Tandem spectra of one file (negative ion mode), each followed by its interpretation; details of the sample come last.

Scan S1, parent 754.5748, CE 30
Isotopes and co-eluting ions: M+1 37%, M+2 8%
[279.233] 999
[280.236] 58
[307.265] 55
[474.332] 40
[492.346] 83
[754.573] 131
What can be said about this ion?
[M-H]- of PE O-38:3, C43H82NO7P. Confidence 0.91. Retention time: 941 s.
Annotated peaks: 754.573 precursor | 492.346 C25H51NO6P- | 307.265 C20H35O2- | 279.233 C18H31O2-

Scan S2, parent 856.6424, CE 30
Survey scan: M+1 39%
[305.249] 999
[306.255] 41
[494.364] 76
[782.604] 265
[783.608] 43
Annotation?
Ion C48H91NO9P-, likely [M+CH3COO]- of C46H88NO7P; structure open. Confidence 0.98. Retention time: 942 s.
Annotated peaks: 305.249 C20H33O2-

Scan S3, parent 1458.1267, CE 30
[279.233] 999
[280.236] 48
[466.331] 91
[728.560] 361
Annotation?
Composition C82H159N2O14P2-; not identified further. Another ion of the same compound would help confirm this. Confidence 0.98. Retention time: 946 s.
Annotated peaks: 466.331 C23H49NO6P- | 279.233 C18H31O2-

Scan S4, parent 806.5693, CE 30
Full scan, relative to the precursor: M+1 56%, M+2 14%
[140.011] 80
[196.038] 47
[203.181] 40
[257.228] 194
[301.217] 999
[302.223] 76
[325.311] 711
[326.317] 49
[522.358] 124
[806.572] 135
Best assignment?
phosphatidylethanolamine; PE 20:5_21:0; C46H82NO8P; [M-H]-. Chain lengths come from the fragments; sn-positions and double-bond positions are open. Retention time: 948 s.
Annotated peaks: 806.572 precursor | 522.358 C26H53NO7P- | 325.311 C21H41O2- | 301.217 C20H29O2- | 257.228 C19H29- | 203.181 C15H23- | 196.038 C5H11NO5P- | 140.011 C2H7NO4P-

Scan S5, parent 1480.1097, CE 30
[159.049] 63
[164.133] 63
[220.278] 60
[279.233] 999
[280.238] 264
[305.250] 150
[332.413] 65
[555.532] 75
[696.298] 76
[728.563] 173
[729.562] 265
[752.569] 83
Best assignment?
No confident match or formula. Retention time: 948 s.

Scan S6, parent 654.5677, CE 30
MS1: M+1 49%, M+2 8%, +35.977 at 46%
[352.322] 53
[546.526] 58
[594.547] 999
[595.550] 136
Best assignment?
Composition C39H76NO6-; not identified further. Confidence 0.99. Retention time: 950 s.
Annotated peaks: 594.547 C37H72NO4- (C2H4O2 lost) | 546.526 C36H68NO2- | 352.322 C22H42NO2-

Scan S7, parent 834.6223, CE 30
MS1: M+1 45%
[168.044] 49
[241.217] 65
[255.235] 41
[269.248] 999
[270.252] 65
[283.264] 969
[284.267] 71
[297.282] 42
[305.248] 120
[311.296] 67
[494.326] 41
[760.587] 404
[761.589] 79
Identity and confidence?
Lipid: PC 17:0_18:0 (C43H86NO8P, [M+CH3COO]-). The spectrum gives chain length, not branching or attachment site. Retention time: 950 s.
Annotated peaks: 760.587 C42H83NO8P- (C3H6O2 lost) | 494.326 C24H49NO7P- | 311.296 C20H39O2- | 305.248 C20H33O2- | 283.264 C18H35O2- | 269.248 C17H33O2- | 241.217 C15H29O2- | 168.044 C4H11NO4P-

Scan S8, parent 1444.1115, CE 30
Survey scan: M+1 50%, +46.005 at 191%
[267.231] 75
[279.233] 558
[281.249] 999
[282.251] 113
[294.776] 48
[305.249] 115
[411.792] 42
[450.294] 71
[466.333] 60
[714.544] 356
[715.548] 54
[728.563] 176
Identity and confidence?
Unassigned. Retention time: 951 s.

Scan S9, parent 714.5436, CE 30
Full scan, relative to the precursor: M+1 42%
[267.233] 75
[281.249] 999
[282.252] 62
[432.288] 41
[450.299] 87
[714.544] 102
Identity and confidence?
Composition C40H77NO7P-; not identified further. Likely class: Glycerophospholipids. Confidence 1.00. May be an in-source fragment of S8. Retention time: 952 s.
Annotated peaks: 714.544 precursor | 450.299 C22H45NO6P- | 432.288 C22H43NO5P- | 281.249 C18H33O2- | 267.233 C17H31O2-

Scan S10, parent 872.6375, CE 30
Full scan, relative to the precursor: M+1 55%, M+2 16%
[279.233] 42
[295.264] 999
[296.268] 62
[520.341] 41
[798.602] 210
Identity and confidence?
Fragments are those of a phosphatidylcholine. Mass fits PC 19:1_19:1, C46H88NO8P, as [M+CH3COO]-. Chain lengths come from the fragments; sn-positions and double-bond positions are open. Retention time: 953 s.
Annotated peaks: 798.602 C45H85NO8P- (C3H6O2 lost) | 520.341 C26H51NO7P- | 295.264 C19H35O2- | 279.233 C18H31O2-

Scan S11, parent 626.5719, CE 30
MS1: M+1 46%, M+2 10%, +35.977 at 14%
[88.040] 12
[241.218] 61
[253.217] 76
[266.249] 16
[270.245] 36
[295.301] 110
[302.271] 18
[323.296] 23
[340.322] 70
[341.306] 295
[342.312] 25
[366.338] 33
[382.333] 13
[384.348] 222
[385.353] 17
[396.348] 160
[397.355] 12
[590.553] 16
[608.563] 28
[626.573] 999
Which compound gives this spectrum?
Composition C38H76NO5-; not identified further. Likely class: Sphingolipids. Confidence 1.00. Retention time: 955 s.
Annotated peaks: 626.573 precursor | 608.563 C38H74NO4- (H2O lost) | 590.553 C38H72NO3- (2 H2O lost) | 396.348 C24H46NO3- | 384.348 C23H46NO3- | 382.333 C23H44NO3- | 366.338 C23H44NO2- | 341.306 C21H41O3- | 340.322 C21H42NO2- | 323.296 C21H39O2- | 302.271 C17H36NO3- | 295.301 C20H39O- | 270.245 C16H32NO2- | 266.249 C17H32NO- | 253.217 C16H29O2- | 241.218 C15H29O2- | 88.040 C3H6NO2-

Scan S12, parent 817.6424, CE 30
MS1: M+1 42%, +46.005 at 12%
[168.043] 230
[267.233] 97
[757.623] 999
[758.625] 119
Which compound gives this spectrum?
Fragments are those of a sphingomyelin. Mass fits SM 39:1;O2, C44H89N2O6P, as [M+HCOO]-. Sum composition; the individual chains are not resolved. Retention time: 957 s.
Annotated peaks: 757.623 C43H86N2O6P- (C2H4O2 lost) | 267.233 C17H31O2- | 168.043 C4H11NO4P-

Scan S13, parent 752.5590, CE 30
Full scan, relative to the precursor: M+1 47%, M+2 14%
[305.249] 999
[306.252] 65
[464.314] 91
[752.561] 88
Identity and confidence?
Composition C43H79NO7P-; not identified further. Confidence 1.00. Retention time: 959 s.
Annotated peaks: 752.561 precursor | 464.314 C23H47NO6P- | 305.249 C20H33O2-

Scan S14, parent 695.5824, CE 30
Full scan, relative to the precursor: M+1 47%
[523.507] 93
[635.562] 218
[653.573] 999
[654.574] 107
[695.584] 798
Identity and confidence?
Composition C42H79O7-; not identified further. Confidence 0.99. Retention time: 959 s.
Annotated peaks: 695.584 precursor | 653.573 C40H77O6- (C2H2O lost) | 635.562 C40H75O5- (C2H4O2 lost)

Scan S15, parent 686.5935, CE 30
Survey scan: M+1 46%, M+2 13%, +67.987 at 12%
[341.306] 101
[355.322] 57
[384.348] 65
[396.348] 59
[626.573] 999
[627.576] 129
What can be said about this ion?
Composition C40H80NO7-; not identified further. Confidence 1.00. Retention time: 961 s.
Annotated peaks: 626.573 C38H76NO5- (C2H4O2 lost) | 396.348 C24H46NO3- | 384.348 C23H46NO3- | 355.322 C22H43O3- | 341.306 C21H41O3-

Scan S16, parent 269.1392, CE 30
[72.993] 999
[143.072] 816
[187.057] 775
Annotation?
Composition C14H21O5-; not identified further. Confidence 0.92. Retention time: 963 s.
Annotated peaks: 143.072 C7H11O3- | 72.993 C2HO3-

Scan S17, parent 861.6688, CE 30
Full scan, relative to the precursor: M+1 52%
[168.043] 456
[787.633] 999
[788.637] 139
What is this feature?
[M+CH3COO]- of SM 40:1;O3, C45H91N2O7P. Confidence 0.96. Retention time: 965 s.
Annotated peaks: 787.633 C44H88N2O7P- (C3H6O2 lost) | 168.043 C4H11NO4P-

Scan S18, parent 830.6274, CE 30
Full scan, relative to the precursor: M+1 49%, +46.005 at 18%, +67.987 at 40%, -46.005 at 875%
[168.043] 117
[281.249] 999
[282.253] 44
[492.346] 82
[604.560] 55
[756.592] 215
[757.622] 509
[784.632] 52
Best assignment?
Composition C46H89NO9P-; not identified further. Confidence 1.00. Retention time: 966 s.
Annotated peaks: 756.592 C43H83NO7P- (C3H6O2 lost) | 492.346 C25H51NO6P- | 281.249 C18H33O2- | 168.043 C4H11NO4P-

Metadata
Species: Caenorhabditis elegans
Mass spectrometer: Thermo Orbitrap ID-X Tribrid
Preparation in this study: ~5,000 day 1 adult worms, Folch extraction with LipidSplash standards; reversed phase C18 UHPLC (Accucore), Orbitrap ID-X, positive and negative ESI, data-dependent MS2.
Medium: NGM plates with OP50, 51 mM NaCl
Genotype: wild type
Time: day 1 adult
Method: negative mode lipidomics, C18
Material: whole worms (day 1 adults)
Data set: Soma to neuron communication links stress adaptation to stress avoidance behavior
